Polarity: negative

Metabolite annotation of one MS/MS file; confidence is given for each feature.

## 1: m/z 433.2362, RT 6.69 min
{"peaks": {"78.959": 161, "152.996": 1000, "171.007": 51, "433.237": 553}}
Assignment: Ion C21H38O7P-, likely [M-H]- of C21H39O7P; structure open. Likely class: Glycerophospholipids. (p = 1.00).
Assigned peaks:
- 78.959 = O3P-
- 152.996 = C3H6O5P-
- 171.007 = C3H8O6P-
- 433.237 = C21H38O7P- (precursor)

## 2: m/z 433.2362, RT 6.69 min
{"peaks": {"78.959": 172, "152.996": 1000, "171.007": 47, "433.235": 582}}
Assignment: Ion C21H38O7P-, likely [M-H]- of C21H39O7P; structure open. (p = 1.00).
Assigned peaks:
- 78.959 = O3P-
- 152.996 = C3H6O5P-
- 171.007 = C3H8O6P-
- 433.235 = C21H38O7P- (precursor)

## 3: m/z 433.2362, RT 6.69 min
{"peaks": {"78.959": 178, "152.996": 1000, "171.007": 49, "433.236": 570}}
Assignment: Ion C21H38O7P-, likely [M-H]- of C21H39O7P; structure open. Likely class: Glycerophospholipids. (p = 1.00).
Assigned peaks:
- 78.959 = O3P-
- 152.996 = C3H6O5P-
- 171.007 = C3H8O6P-
- 433.236 = C21H38O7P- (precursor)

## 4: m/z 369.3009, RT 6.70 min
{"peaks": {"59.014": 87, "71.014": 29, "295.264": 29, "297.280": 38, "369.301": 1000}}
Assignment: Composition C22H41O4-; not identified further. (p = 1.00).
Assigned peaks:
- 59.014 = C2H3O2-
- 71.014 = C3H3O2-
- 295.264 = C19H35O2-
- 297.280 = C19H37O2-
- 369.301 = C22H41O4- (precursor)

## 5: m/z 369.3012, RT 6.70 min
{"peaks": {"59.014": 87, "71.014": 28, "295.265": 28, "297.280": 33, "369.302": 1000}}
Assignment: Composition C22H41O4-; not identified further. (p = 1.00).
Assigned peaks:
- 59.014 = C2H3O2-
- 71.014 = C3H3O2-
- 295.265 = C19H35O2-
- 297.280 = C19H37O2-
- 369.302 = C22H41O4- (precursor)

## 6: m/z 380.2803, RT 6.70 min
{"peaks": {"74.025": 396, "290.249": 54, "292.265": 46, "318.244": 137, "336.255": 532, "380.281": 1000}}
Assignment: Composition C22H38NO4-; not identified further. (p = 1.00).
Assigned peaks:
- 74.025 = C2H4NO2-
- 290.249 = C19H32NO-
- 292.265 = C19H34NO-
- 318.244 = C20H32NO2-
- 336.255 = C20H34NO3-
- 380.281 = C22H38NO4- (precursor)

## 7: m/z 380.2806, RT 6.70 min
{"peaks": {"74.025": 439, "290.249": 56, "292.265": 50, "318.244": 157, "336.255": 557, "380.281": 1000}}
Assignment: Composition C22H38NO4-; not identified further. (p = 1.00).
Assigned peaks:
- 74.025 = C2H4NO2-
- 290.249 = C19H32NO-
- 292.265 = C19H34NO-
- 318.244 = C20H32NO2-
- 336.255 = C20H34NO3-
- 380.281 = C22H38NO4- (precursor)

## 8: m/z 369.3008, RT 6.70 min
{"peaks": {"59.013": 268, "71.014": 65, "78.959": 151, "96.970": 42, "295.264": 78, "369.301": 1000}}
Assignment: Composition C22H41O4-; not identified further. (p = 0.99).
Assigned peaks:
- 59.013 = C2H3O2-
- 71.014 = C3H3O2-
- 295.264 = C19H35O2-
- 369.301 = C22H41O4- (precursor)

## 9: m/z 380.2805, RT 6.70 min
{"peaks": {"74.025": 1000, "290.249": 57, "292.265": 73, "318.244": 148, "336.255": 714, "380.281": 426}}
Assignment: Composition C22H38NO4-; not identified further. (p = 1.00).
Assigned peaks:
- 74.025 = C2H4NO2-
- 290.249 = C19H32NO-
- 292.265 = C19H34NO-
- 318.244 = C20H32NO2-
- 336.255 = C20H34NO3-
- 380.281 = C22H38NO4- (precursor)

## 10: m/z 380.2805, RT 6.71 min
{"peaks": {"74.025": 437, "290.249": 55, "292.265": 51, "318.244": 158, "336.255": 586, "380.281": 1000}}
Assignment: Composition C22H38NO4-; not identified further. (p = 1.00).
Assigned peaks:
- 74.025 = C2H4NO2-
- 290.249 = C19H32NO-
- 292.265 = C19H34NO-
- 318.244 = C20H32NO2-
- 336.255 = C20H34NO3-
- 380.281 = C22H38NO4- (precursor)

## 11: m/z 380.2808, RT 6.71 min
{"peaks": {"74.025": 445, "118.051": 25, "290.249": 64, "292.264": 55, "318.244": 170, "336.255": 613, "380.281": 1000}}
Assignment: Composition C22H38NO4-; not identified further. (p = 1.00).
Assigned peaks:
- 74.025 = C2H4NO2-
- 118.051 = C4H8NO3-
- 290.249 = C19H32NO-
- 292.264 = C19H34NO-
- 318.244 = C20H32NO2-
- 336.255 = C20H34NO3-
- 380.281 = C22H38NO4- (precursor)

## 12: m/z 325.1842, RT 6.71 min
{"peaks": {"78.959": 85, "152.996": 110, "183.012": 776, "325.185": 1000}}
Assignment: Ion C18H29O3S-, likely [M-H]- of C18H30O3S; structure open. (p = 0.92).
Assigned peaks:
- 183.012 = C8H7O3S-
- 325.185 = C18H29O3S- (precursor)
Structure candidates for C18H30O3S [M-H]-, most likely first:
- Dodecylbenzenesulfonic acid, CCCCCCCCCCCCc1ccc(S(=O)(=O)O)cc1 30%
- 4-dodecan-3-ylbenzenesulfonic acid, CCCCCCCCCC(CC)c1ccc(S(=O)(=O)O)cc1 18%
- 2-dodecylbenzenesulfonic acid, CCCCCCCCCCCCc1ccccc1S(=O)(=O)O 7%
- something else 45%

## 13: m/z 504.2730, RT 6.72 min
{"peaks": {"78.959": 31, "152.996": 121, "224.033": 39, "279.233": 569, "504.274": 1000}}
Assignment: Ion C24H43NO8P-, likely [M-H]- of C24H44NO8P; structure open. (p = 0.99).
Assigned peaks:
- 78.959 = O3P-
- 152.996 = C3H6O5P-
- 224.033 = C6H11NO6P-
- 279.233 = C18H31O2-
- 504.274 = C24H43NO8P- (precursor)
Structure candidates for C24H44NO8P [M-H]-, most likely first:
- CCCCCC=CCC=CCCCCCCCC(=O)OCC(O)COP(=O)(O)OCCNC=O (in silico) 18%
- CCCCC=CCC=CCCCCCCCC(=O)NCCOP(=O)(O)OCC(O)COC(C)=O 6%
- something else 76%

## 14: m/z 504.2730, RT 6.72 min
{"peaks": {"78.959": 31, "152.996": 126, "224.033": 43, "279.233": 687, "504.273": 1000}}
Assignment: Ion C24H43NO8P-, likely [M-H]- of C24H44NO8P; structure open. (p = 0.99).
Assigned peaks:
- 78.959 = O3P-
- 152.996 = C3H6O5P-
- 224.033 = C6H11NO6P-
- 279.233 = C18H31O2-
- 504.273 = C24H43NO8P- (precursor)
Structure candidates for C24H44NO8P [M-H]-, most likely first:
- CCCCCC=CCC=CCCCCCCCC(=O)OCC(O)COP(=O)(O)OCCNC=O (in silico) 18%
- CCCCC=CCC=CCCCCCCCC(=O)NCCOP(=O)(O)OCC(O)COC(C)=O 6%
- something else 76%

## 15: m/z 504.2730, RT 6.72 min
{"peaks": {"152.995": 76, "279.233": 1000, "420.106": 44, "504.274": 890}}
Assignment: Ion C24H43NO8P-, likely [M-H]- of C24H44NO8P; structure open. (p = 0.98).
Assigned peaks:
- 152.995 = C3H6O5P-
- 279.233 = C18H31O2-
- 504.274 = C24H43NO8P- (precursor)
Structure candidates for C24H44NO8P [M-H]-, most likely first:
- CCCCCC=CCC=CCCCCCCCC(=O)OCC(O)COP(=O)(O)OCCNC=O (in silico) 18%
- CCCCC=CCC=CCCCCCCCC(=O)NCCOP(=O)(O)OCC(O)COC(C)=O 6%
- something else 76%

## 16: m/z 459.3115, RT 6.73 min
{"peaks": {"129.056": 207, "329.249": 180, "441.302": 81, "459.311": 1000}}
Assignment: Composition C28H43O5-; not identified further. (p = 1.00).
Assigned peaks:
- 129.056 = C6H9O3-
- 329.249 = C22H33O2-
- 441.302 = C28H41O4-
- 459.311 = C28H43O5- (precursor)

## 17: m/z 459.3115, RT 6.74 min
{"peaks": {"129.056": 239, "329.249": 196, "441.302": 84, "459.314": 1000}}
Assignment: Composition C28H43O5-; not identified further. (p = 1.00).
Assigned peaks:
- 129.056 = C6H9O3-
- 329.249 = C22H33O2-
- 441.302 = C28H41O4-
- 459.314 = C28H43O5- (precursor)

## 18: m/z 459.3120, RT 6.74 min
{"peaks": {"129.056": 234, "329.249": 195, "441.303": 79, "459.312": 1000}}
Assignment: Composition C28H43O5-; not identified further. (p = 1.00).
Assigned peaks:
- 129.056 = C6H9O3-
- 329.249 = C22H33O2-
- 441.303 = C28H41O4-
- 459.312 = C28H43O5- (precursor)

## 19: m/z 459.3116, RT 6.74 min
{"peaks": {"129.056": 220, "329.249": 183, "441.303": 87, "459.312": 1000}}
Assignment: Composition C28H43O5-; not identified further. (p = 1.00).
Assigned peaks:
- 129.056 = C6H9O3-
- 329.249 = C22H33O2-
- 441.303 = C28H41O4-
- 459.312 = C28H43O5- (precursor)

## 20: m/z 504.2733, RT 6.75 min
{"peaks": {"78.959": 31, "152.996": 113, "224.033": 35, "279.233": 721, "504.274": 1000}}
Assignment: Ion C24H43NO8P-, likely [M-H]- of C24H44NO8P; structure open. (p = 0.99).
Assigned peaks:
- 78.959 = O3P-
- 152.996 = C3H6O5P-
- 224.033 = C6H11NO6P-
- 279.233 = C18H31O2-
- 504.274 = C24H43NO8P- (precursor)
Structure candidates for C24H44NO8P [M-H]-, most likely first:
- CCCCCC=CCC=CCCCCCCCC(=O)OCC(O)COP(=O)(O)OCCNC=O (in silico) 18%
- CCCCC=CCC=CCCCCCCCC(=O)NCCOP(=O)(O)OCC(O)COC(C)=O 6%
- something else 76%

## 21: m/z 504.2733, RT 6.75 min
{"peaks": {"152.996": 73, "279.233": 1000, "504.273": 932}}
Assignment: Ion C24H43NO8P-, likely [M-H]- of C24H44NO8P; structure open. Likely class: Glycerophospholipids. (p = 0.99).
Assigned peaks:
- 152.996 = C3H6O5P-
- 279.233 = C18H31O2-
- 504.273 = C24H43NO8P- (precursor)
Structure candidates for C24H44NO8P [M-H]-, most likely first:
- CCCCCC=CCC=CCCCCCCCC(=O)OCC(O)COP(=O)(O)OCCNC=O (in silico) 18%
- CCCCC=CCC=CCCCCCCCC(=O)NCCOP(=O)(O)OCC(O)COC(C)=O 6%
- something else 76%

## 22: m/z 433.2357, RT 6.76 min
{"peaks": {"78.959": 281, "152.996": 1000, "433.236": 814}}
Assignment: Ion C21H38O7P-, likely [M-H]- of C21H39O7P; structure open. (p = 1.00).
Assigned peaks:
- 78.959 = O3P-
- 152.996 = C3H6O5P-
- 433.236 = C21H38O7P- (precursor)

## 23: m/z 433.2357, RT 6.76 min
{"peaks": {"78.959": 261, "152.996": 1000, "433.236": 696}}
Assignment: Ion C21H38O7P-, likely [M-H]- of C21H39O7P; structure open. (p = 1.00).
Assigned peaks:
- 78.959 = O3P-
- 152.996 = C3H6O5P-
- 433.236 = C21H38O7P- (precursor)

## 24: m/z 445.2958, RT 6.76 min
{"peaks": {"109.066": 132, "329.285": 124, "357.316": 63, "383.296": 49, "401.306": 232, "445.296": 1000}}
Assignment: Ion C27H41O5-, likely [M-H]- of C27H42O5; structure open. (p = 0.99).
Assigned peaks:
- 109.066 = C7H9O-
- 329.285 = C23H37O-
- 357.316 = C25H41O-
- 383.296 = C26H39O2-
- 401.306 = C26H41O3-
- 445.296 = C27H41O5- (precursor)
Structure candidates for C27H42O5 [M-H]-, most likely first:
- CC(C)CCCC(C)C1CCC2C(C(=O)O)C(C3(C)CCC(=O)C=C3C(=O)O)CCC12C 31%
- something else 69%

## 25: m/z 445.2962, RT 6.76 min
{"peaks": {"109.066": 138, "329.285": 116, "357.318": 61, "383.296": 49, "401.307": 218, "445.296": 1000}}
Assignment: Ion C27H41O5-, likely [M-H]- of C27H42O5; structure open. (p = 0.99).
Assigned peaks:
- 109.066 = C7H9O-
- 329.285 = C23H37O-
- 357.318 = C25H41O-
- 383.296 = C26H39O2-
- 401.307 = C26H41O3-
- 445.296 = C27H41O5- (precursor)
Structure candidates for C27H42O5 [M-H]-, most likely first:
- CC(C)CCCC(C)C1CCC2C(C(=O)O)C(C3(C)CCC(=O)C=C3C(=O)O)CCC12C 31%
- something else 69%

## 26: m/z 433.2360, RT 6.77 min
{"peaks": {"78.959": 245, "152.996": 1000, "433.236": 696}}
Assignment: Ion C21H38O7P-, likely [M-H]- of C21H39O7P; structure open. (p = 1.00).
Assigned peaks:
- 78.959 = O3P-
- 152.996 = C3H6O5P-
- 433.236 = C21H38O7P- (precursor)

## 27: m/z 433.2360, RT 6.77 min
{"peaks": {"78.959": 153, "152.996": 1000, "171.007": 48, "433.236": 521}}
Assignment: Ion C21H38O7P-, likely [M-H]- of C21H39O7P; structure open. (p = 1.00).
Assigned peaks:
- 78.959 = O3P-
- 152.996 = C3H6O5P-
- 171.007 = C3H8O6P-
- 433.236 = C21H38O7P- (precursor)

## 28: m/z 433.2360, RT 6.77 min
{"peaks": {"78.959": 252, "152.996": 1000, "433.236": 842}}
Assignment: Ion C21H38O7P-, likely [M-H]- of C21H39O7P; structure open. Likely class: Glycerophospholipids. (p = 1.00).
Assigned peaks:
- 78.959 = O3P-
- 152.996 = C3H6O5P-
- 433.236 = C21H38O7P- (precursor)

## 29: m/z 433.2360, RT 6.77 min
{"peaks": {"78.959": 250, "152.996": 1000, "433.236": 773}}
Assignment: Ion C21H38O7P-, likely [M-H]- of C21H39O7P; structure open. Likely class: Glycerophospholipids. (p = 1.00).
Assigned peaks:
- 78.959 = O3P-
- 152.996 = C3H6O5P-
- 433.236 = C21H38O7P- (precursor)
